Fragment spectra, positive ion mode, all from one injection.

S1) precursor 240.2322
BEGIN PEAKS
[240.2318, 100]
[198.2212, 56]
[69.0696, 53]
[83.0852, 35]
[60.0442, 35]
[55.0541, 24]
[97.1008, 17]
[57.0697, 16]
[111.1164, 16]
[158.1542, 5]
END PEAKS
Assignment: The ion is C15H30NO+. Estimated probability 1.00. Observed at 466 s.
Peaks:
  55.0541: C4H7+
  57.0697: C4H9+
  60.0442: C2H6NO+
  69.0696: C5H9+
  83.0852: C6H11+
  97.1008: C7H13+
  111.1164: C8H15+
  158.1542: C9H20NO+ loss of C6H10
  198.2212: C13H28N+ loss of C2H2O
  240.2318: precursor

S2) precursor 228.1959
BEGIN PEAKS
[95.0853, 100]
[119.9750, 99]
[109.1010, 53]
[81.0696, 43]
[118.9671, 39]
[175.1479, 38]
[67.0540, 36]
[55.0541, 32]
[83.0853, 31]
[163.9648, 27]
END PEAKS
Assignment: The ion is C13H26NO2+. Estimated probability 0.99. Observed at 467 s.
Peaks:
  55.0541: C4H7+
  67.0540: C5H7+
  81.0696: C6H9+
  83.0853: C6H11+
  95.0853: C7H11+
  109.1010: C8H13+
  175.1479: C13H19+ loss of 2 H2O + NH3

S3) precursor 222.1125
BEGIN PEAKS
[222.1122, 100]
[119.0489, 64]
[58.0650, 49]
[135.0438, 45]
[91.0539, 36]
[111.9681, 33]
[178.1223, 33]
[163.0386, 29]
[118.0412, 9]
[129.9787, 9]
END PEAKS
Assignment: The ion is C12H16NO3+. Estimated probability 1.00. Observed at 470 s.
Peaks:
  58.0650: C3H8N+
  91.0539: C7H7+
  118.0412: C8H6O+•
  119.0489: C8H7O+
  135.0438: C8H7O2+ loss of C4H9NO
  163.0386: C9H7O3+ loss of C3H9N
  178.1223: C11H16NO+ loss of CO2
  222.1122: precursor

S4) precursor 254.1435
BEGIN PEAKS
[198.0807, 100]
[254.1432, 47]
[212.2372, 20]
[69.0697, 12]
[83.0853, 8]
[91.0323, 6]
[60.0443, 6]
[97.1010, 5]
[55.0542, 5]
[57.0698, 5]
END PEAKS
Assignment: Level 3: C11H19N5S | [M+H]+ | Irgarol or isomer | CSc1nc(NC2CC2)nc(NC(C)(C)C)n1. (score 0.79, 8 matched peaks). Observed at 471 s.
Peaks:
  91.0323: C2H7N2S+
  198.0807: C7H12N5S+ loss of C4H8
  254.1432: precursor

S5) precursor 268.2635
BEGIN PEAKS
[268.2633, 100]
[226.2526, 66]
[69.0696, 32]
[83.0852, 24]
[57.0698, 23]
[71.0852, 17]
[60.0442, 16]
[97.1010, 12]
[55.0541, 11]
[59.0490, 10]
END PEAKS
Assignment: The ion is C17H34NO+. Estimated probability 1.00. Observed at 476 s.
Peaks:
  55.0541: C4H7+
  57.0698: C4H9+
  59.0490: C3H7O+
  60.0442: C2H6NO+
  69.0696: C5H9+
  71.0852: C5H11+
  83.0852: C6H11+
  97.1010: C7H13+
  226.2526: C15H32N+ loss of C2H2O
  268.2633: precursor

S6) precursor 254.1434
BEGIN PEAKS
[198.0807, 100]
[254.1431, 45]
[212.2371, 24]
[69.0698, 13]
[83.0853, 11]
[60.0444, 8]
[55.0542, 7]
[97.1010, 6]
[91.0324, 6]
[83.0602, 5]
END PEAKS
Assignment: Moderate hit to Irgarol, CSc1nc(NC2CC2)nc(NC(C)(C)C)n1; C11H19N5S as [M+H]+. The formula is firmer than the structure. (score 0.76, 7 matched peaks). Observed at 477 s.
Peaks:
  83.0602: C4H7N2+
  91.0324: C2H7N2S+
  198.0807: C7H12N5S+ loss of C4H8
  254.1431: precursor

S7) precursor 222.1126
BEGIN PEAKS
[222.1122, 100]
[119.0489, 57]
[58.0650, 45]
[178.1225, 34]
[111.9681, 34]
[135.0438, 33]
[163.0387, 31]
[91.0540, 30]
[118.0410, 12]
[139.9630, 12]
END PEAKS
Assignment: The ion is C12H16NO3+. Estimated probability 1.00. Observed at 478 s.
Peaks:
  58.0650: C3H8N+
  91.0540: C7H7+
  118.0410: C8H6O+•
  119.0489: C8H7O+
  135.0438: C8H7O2+ loss of C4H9NO
  163.0387: C9H7O3+ loss of C3H9N
  178.1225: C11H16NO+ loss of CO2
  222.1122: precursor

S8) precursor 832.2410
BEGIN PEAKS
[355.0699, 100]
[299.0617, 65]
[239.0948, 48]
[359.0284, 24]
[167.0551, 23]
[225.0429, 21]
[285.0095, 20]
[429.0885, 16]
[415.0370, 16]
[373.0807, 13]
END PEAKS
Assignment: Unknown. Observed at 479 s.

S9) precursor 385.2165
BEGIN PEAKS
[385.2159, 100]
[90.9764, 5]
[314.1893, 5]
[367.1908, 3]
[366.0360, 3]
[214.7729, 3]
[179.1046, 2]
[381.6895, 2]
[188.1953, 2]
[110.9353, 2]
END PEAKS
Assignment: Unassigned. Observed at 479 s.

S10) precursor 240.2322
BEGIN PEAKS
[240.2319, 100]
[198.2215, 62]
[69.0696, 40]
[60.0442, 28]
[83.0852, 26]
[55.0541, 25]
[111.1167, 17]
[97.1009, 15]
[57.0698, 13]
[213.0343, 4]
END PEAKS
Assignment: The ion is C15H30NO+. Estimated probability 1.00. Observed at 480 s.
Peaks:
  55.0541: C4H7+
  57.0698: C4H9+
  60.0442: C2H6NO+
  69.0696: C5H9+
  83.0852: C6H11+
  97.1009: C7H13+
  111.1167: C8H15+
  198.2215: C13H28N+ loss of C2H2O
  240.2319: precursor

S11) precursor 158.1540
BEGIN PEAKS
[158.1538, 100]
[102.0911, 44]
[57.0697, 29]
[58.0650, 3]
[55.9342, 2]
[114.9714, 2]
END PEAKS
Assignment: Ion C9H20NO+, likely [M+H]+ of C9H19NO; structure open. Estimated probability 0.95. Observed at 482 s.
Peaks:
  57.0697: C4H9+
  58.0650: C3H8N+
  102.0911: C5H12NO+ loss of C4H8
  158.1538: precursor

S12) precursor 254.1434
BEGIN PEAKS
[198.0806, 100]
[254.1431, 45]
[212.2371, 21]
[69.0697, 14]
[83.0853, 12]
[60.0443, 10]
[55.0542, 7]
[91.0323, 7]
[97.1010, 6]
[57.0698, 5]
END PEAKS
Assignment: C11H19N5S, [M+H]+: Irgarol or an isomer (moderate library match). CSc1nc(NC2CC2)nc(NC(C)(C)C)n1. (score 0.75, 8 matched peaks). Observed at 483 s.
Peaks:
  91.0323: C2H7N2S+
  198.0806: C7H12N5S+ loss of C4H8
  254.1431: precursor

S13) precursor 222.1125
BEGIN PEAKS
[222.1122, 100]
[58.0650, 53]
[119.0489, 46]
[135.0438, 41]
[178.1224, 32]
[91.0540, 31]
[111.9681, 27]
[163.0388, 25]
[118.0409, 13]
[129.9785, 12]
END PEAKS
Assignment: The ion is C12H16NO3+. Estimated probability 1.00. Observed at 485 s.
Peaks:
  58.0650: C3H8N+
  91.0540: C7H7+
  118.0409: C8H6O+•
  119.0489: C8H7O+
  135.0438: C8H7O2+ loss of C4H9NO
  163.0388: C9H7O3+ loss of C3H9N
  178.1224: C11H16NO+ loss of CO2
  222.1122: precursor

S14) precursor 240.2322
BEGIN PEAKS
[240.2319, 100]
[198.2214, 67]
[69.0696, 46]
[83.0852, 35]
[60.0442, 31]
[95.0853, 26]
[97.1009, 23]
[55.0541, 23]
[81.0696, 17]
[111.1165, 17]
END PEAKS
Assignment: The ion is C15H30NO+. Estimated probability 1.00. Observed at 488 s.
Peaks:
  55.0541: C4H7+
  60.0442: C2H6NO+
  69.0696: C5H9+
  81.0696: C6H9+
  83.0852: C6H11+
  95.0853: C7H11+
  97.1009: C7H13+
  111.1165: C8H15+
  198.2214: C13H28N+ loss of C2H2O
  240.2319: precursor

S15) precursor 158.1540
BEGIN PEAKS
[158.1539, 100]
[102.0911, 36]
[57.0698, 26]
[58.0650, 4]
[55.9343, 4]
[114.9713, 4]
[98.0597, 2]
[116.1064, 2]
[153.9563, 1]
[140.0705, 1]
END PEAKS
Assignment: Ion C9H20NO+, likely [M+H]+ of C9H19NO; structure open. Estimated probability 0.94. Observed at 488 s.
Peaks:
  57.0698: C4H9+
  58.0650: C3H8N+
  102.0911: C5H12NO+ loss of C4H8
  116.1064: C6H14NO+ loss of C3H6
  158.1539: precursor

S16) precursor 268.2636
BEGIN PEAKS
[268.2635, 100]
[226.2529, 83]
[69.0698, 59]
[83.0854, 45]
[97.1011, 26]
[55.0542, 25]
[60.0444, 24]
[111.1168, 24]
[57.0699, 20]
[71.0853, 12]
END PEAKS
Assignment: Tentative composition C17H34NO+. Estimated probability 0.88. Observed at 489 s.
Peaks:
  55.0542: C4H7+
  57.0699: C4H9+
  60.0444: C2H6NO+
  69.0698: C5H9+
  71.0853: C5H11+
  83.0854: C6H11+
  97.1011: C7H13+
  111.1168: C8H15+
  226.2529: C15H32N+ loss of C2H2O
  268.2635: precursor

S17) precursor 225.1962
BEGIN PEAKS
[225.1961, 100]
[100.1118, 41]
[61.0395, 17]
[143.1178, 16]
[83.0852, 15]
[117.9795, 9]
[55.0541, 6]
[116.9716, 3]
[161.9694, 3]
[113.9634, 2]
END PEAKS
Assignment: [M+H]+, C13H24N2O, O=C(NC1CCCCC1)NC1CCCCC1, Dicyclohexylurea [level 2]. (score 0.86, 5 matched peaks). Observed at 489 s.
Peaks:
  55.0541: C4H7+
  83.0852: C6H11+ (piece *C1CCCCC1)
  100.1118: C6H14N+ (piece *NC1CCCCC1)
  143.1178: C7H15N2O+ (piece *NC(=O)NC1CCCCC1)
  225.1961: precursor

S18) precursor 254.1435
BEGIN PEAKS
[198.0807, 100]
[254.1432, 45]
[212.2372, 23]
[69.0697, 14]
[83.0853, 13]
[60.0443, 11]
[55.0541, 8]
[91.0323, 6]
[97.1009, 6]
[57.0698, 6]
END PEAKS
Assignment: Tentative: Irgarol (C11H19N5S, [M+H]+), n1c(NC2CC2)nc(SC)nc1NC(C)(C)C, or a close isomer. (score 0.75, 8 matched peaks). Observed at 490 s.
Peaks:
  91.0323: C2H7N2S+
  198.0807: C7H12N5S+ loss of C4H8
  254.1432: precursor

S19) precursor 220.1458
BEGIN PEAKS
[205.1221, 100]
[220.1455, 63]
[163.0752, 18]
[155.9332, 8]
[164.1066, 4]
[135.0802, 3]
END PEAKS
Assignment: Not annotated. Observed at 490 s.

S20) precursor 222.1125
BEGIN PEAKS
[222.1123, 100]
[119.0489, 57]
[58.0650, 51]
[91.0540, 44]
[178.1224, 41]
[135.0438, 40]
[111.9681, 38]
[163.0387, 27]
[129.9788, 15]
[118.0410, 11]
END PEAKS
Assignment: The ion is C12H16NO3+. Estimated probability 1.00. Observed at 491 s.
Peaks:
  58.0650: C3H8N+
  91.0540: C7H7+
  118.0410: C8H6O+•
  119.0489: C8H7O+
  135.0438: C8H7O2+ loss of C4H9NO
  163.0387: C9H7O3+ loss of C3H9N
  178.1224: C11H16NO+ loss of CO2
  222.1123: precursor

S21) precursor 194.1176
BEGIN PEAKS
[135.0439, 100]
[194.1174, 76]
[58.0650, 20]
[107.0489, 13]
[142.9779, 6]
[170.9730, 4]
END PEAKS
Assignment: Ion C11H16NO2+, likely [M]+ of C11H16NO2; structure open. Estimated probability 0.87. Observed at 493 s.
Peaks:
  58.0650: C3H8N+
  107.0489: C7H7O+ loss of C4H9NO
  135.0439: C8H7O2+ loss of C3H9N
  194.1174: precursor
Ranked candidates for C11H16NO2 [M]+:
  (4-carboxyphenyl)methyl-trimethylazanium, C[N+](C)(C)Cc1ccc(C(=O)O)cc1: 0.57
  (3-carboxyphenyl)methyl-trimethylazanium, C[N+](C)(C)Cc1cccc(C(=O)O)c1: 0.06
  none of these: 0.37

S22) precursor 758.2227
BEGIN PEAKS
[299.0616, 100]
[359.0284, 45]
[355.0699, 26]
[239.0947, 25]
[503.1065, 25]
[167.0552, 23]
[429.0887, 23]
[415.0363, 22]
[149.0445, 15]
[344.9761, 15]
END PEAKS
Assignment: No confident match or formula. Observed at 494 s.

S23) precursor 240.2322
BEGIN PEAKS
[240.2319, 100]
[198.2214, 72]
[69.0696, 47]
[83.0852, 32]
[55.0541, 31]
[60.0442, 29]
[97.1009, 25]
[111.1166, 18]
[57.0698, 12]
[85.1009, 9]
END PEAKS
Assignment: The ion is C15H30NO+. Estimated probability 1.00. Observed at 494 s.
Peaks:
  55.0541: C4H7+
  57.0698: C4H9+
  60.0442: C2H6NO+
  69.0696: C5H9+
  83.0852: C6H11+
  85.1009: C6H13+
  97.1009: C7H13+
  111.1166: C8H15+
  198.2214: C13H28N+ loss of C2H2O
  240.2319: precursor

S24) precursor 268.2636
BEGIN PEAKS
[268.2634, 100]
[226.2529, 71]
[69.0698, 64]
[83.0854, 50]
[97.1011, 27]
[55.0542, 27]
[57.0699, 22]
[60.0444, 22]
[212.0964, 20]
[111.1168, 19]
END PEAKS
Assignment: Tentative composition C17H34NO+. Estimated probability 0.88. Observed at 495 s.
Peaks:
  55.0542: C4H7+
  57.0699: C4H9+
  60.0444: C2H6NO+
  69.0698: C5H9+
  83.0854: C6H11+
  97.1011: C7H13+
  111.1168: C8H15+
  226.2529: C15H32N+ loss of C2H2O
  268.2634: precursor

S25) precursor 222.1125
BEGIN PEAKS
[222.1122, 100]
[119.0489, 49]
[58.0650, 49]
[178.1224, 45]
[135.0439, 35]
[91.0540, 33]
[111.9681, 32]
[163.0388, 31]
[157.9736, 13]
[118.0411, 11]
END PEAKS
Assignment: The ion is C12H16NO3+. Estimated probability 1.00. Observed at 497 s.
Peaks:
  58.0650: C3H8N+
  91.0540: C7H7+
  118.0411: C8H6O+•
  119.0489: C8H7O+
  135.0439: C8H7O2+ loss of C4H9NO
  163.0388: C9H7O3+ loss of C3H9N
  178.1224: C11H16NO+ loss of CO2
  222.1122: precursor

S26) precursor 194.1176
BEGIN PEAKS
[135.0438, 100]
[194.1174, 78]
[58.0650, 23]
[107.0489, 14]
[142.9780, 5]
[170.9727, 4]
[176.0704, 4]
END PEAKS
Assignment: Ion C11H16NO2+, likely [M]+ of C11H16NO2; structure open. Estimated probability 0.87. Observed at 499 s.
Peaks:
  58.0650: C3H8N+
  107.0489: C7H7O+ loss of C4H9NO
  135.0438: C8H7O2+ loss of C3H9N
  194.1174: precursor
Ranked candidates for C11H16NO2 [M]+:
  (4-carboxyphenyl)methyl-trimethylazanium, C[N+](C)(C)Cc1ccc(C(=O)O)cc1: 0.57
  (3-carboxyphenyl)methyl-trimethylazanium, C[N+](C)(C)Cc1cccc(C(=O)O)c1: 0.06
  none of these: 0.37

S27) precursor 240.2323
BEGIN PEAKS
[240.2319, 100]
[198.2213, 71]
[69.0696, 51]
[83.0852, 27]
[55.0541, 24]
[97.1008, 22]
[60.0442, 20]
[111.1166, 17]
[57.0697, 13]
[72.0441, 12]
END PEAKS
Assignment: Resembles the [M+H-H2O]+ spectrum of N-(10-hydroxy-10-methylundecyl)acetamide (CC(=O)NCCCCCCCCCC(C)(C)O, m/z 226.2165); the precursor differs by +CH2. 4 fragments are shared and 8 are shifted. That gives C15H30NO+. Likely change: one more CH2 (methylated form or homolog). The link is tentative. Observed at 501 s.
Peaks:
  55.0541: C4H7+
  57.0697: C4H9+
  60.0442: C2H6NO+
  69.0696: C5H9+
  72.0441: C3H6NO+
  83.0852: C6H11+
  97.1008: C7H13+
  111.1166: C8H15+
  198.2213: C13H28N+ loss of C2H2O
  240.2319: precursor

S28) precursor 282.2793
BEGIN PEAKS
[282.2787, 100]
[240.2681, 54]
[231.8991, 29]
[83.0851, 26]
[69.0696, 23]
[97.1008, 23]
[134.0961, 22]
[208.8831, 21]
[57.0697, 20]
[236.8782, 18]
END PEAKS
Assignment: The ion is C18H36NO+. Estimated probability 1.00. Observed at 504 s.
Peaks:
  57.0697: C4H9+
  69.0696: C5H9+
  83.0851: C6H11+
  97.1008: C7H13+
  240.2681: C16H34N+ loss of C2H2O
  282.2787: precursor
Ranked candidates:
  CCCCCCC=CCCCCCCCCNC(C)=O as [M+H]+ (in silico): 0.09
  N-[(2S,3R)-3-hydroxyhexadecan-2-yl]acetamide, CCCCCCCCCCCCCC(O)C(C)NC(C)=O as [M+H-H2O]+: 0.03
  none of these: 0.88

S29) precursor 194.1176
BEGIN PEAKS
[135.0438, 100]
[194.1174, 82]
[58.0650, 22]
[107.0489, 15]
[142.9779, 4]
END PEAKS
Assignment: Ion C11H16NO2+, likely [M]+ of C11H16NO2; structure open. Estimated probability 0.88. Observed at 505 s.
Peaks:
  58.0650: C3H8N+
  107.0489: C7H7O+ loss of C4H9NO
  135.0438: C8H7O2+ loss of C3H9N
  194.1174: precursor
Ranked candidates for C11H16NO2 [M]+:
  (4-carboxyphenyl)methyl-trimethylazanium, C[N+](C)(C)Cc1ccc(C(=O)O)cc1: 0.57
  (3-carboxyphenyl)methyl-trimethylazanium, C[N+](C)(C)Cc1cccc(C(=O)O)c1: 0.06
  none of these: 0.37

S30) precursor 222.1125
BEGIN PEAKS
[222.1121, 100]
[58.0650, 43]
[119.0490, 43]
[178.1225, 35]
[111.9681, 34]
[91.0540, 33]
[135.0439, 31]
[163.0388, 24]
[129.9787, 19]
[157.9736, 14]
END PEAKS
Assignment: The ion is C12H16NO3+. Estimated probability 1.00. Observed at 507 s.
Peaks:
  58.0650: C3H8N+
  91.0540: C7H7+
  119.0490: C8H7O+
  135.0439: C8H7O2+ loss of C4H9NO
  163.0388: C9H7O3+ loss of C3H9N
  178.1225: C11H16NO+ loss of CO2
  222.1121: precursor

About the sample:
Instrument: Orbitrap Fusion Lumos
Study design: Interlaboratory comparison of LC-MS analysis of marine dissolved organic matter and algal (Synechococcus) extracts. Samples are algal extract (A), marine DOM matrix (M) and mixtures of the two at different ratios, run in replicates alongside blanks and a QC mix.
Method: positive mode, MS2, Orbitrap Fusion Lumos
Run type: blank
Title: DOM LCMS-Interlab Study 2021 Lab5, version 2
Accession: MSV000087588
